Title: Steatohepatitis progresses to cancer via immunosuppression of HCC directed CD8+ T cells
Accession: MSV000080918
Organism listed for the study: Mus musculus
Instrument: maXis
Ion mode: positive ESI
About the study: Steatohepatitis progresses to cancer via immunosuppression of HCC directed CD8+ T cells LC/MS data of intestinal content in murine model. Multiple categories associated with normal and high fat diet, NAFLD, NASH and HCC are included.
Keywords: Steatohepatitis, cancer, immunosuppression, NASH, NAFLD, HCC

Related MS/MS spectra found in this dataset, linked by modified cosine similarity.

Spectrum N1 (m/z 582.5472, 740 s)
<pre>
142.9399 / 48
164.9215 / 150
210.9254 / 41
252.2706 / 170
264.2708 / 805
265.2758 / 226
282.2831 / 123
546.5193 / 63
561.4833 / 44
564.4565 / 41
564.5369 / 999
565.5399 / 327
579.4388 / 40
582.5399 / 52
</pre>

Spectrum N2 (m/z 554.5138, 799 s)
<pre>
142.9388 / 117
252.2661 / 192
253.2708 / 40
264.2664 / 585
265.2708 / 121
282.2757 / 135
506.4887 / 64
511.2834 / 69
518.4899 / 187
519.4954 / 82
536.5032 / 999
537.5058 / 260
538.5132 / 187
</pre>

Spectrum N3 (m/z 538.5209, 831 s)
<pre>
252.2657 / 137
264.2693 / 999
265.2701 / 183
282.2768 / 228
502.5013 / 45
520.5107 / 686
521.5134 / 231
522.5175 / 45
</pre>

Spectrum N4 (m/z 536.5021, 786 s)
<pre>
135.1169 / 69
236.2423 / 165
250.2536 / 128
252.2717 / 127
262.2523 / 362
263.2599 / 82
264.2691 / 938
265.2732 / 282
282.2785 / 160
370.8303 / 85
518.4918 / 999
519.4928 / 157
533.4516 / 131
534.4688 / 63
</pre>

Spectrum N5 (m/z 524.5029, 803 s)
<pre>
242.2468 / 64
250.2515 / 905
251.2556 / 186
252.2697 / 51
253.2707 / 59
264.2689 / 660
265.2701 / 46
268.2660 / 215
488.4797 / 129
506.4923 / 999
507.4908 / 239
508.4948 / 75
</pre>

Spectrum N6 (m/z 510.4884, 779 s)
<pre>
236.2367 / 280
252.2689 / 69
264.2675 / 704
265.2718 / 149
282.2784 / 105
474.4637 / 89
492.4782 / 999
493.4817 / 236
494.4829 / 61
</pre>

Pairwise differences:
N5 - N6: 14.0144 (+CH2)
N3 - N6: 28.0325 (+C2H4)
N2 - N6: 44.0254 (+C2H4O)
N4 - N6: 26.0136 (+C2H2)
N1 - N6: 72.0588 (+C4H8O)

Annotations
N5: ceramide; Cer 33:1;O2; C33H65NO3; [M+H]+. Sum composition; the individual chains are not resolved.
N6: ceramide; Cer 32:1;O2; C32H63NO3; [M+H]+.
N3: Cer 18:1;O2/16:0, C34H67NO3, [M+H]+ (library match). Double-bond positions are not determined.
N2: Ion C34H68NO4+, likely [M+H]+ of C34H67NO4; structure open. Class: Organooxygen compounds.
N4: Cer 34:2;O2, C34H65NO3, [M+H]+; ceramide by its class-specific fragments. Sum composition; the individual chains are not resolved.
N1: Ion C36H72NO4+, likely [M+H]+ of C36H71NO4; structure open.
